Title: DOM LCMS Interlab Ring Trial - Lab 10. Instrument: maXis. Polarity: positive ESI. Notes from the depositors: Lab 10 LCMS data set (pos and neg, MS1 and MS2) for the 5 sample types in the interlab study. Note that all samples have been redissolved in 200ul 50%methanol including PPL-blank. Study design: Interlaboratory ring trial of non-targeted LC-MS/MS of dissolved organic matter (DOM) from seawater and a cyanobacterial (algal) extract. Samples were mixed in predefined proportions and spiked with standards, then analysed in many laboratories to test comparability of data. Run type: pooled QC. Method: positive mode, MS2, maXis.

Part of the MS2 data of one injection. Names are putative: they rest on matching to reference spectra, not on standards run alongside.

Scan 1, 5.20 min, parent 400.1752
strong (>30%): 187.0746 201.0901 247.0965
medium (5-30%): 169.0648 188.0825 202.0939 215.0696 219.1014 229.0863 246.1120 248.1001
The ion is C22H26NO6+.
Assigned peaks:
- 247.0965 C14H15O4+
- 246.1120 C14H16NO3+
- 229.0863 C14H13O3+
- 219.1014 C13H15O3+
- 215.0696 C13H11O3+
- 201.0901 C13H13O2+
- 188.0825 C12H12O2+•
- 187.0746 C12H11O2+
- 169.0648 C12H9O+

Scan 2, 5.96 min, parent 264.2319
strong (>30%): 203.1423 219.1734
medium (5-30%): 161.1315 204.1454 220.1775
The ion is C17H30NO+.
Assigned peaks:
- 219.1734 C15H23O+ (loss of C2H7N)
- 161.1315 C12H17+

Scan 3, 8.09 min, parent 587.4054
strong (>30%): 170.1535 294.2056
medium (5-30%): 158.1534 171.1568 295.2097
The ion is C34H55N2O6+. Likely class: Phenols.
Assigned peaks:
- 294.2056 C17H28NO3+
- 170.1535 C10H20NO+
- 158.1534 C9H20NO+

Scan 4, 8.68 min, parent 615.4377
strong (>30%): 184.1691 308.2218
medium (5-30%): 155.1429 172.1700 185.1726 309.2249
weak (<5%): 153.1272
The ion is C36H59N2O6+.
Assigned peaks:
- 308.2218 C18H30NO3+
- 184.1691 C11H22NO+
- 172.1700 C10H22NO+
- 155.1429 C10H19O+
- 153.1272 C10H17O+

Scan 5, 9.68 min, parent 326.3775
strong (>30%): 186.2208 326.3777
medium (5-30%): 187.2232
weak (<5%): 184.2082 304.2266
[M]+ of C22H48N: Didecyl-dimethylammonium, CCCCCCCCCC[N+](C)(C)CCCCCCCCCC, or an isomer much like it.
Assigned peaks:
- 326.3777 C22H48N+ precursor
- 186.2208 C12H28N+
Possible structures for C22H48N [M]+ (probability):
- Didecyl-dimethylammonium, CCCCCCCCCC[N+](C)(C)CCCCCCCCCC: 0.96
- not listed: 0.04

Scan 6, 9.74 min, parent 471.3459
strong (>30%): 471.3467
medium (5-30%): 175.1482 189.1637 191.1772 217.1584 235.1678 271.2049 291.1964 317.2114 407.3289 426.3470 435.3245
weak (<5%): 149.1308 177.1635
Tentative: enoxolone (C30H46O4, [M+H]+), CC1(C(=O)O)CCC2(C)CCC3(C)C(=CC(=O)C4C5(C)CCC(O)C(C)(C)C5CCC43C)C2C1, or a close isomer. Ambiguous: CC1(C(=O)O)CCC2(C)CCC3(C)C(=C2C1)CC(=O)C1C2(C)CCC(O)C(C)(C)C2CCC13C fits too.
Assigned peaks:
- 471.3467 C30H47O4+ precursor
- 435.3245 C30H43O2+ (loss of 2 H2O)
- 317.2114 C20H29O3+
- 271.2049 C19H27O+
- 235.1678 C15H23O2+
- 217.1584 C15H21O+
- 189.1637 C14H21+
- 177.1635 C13H21+
- 175.1482 C13H19+

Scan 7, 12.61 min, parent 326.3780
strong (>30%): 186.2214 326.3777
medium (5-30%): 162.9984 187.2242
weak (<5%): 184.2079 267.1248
The ion is C22H48N+. Likely class: Organonitrogen compounds.
Assigned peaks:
- 326.3777 C22H48N+ precursor
- 186.2214 C12H28N+
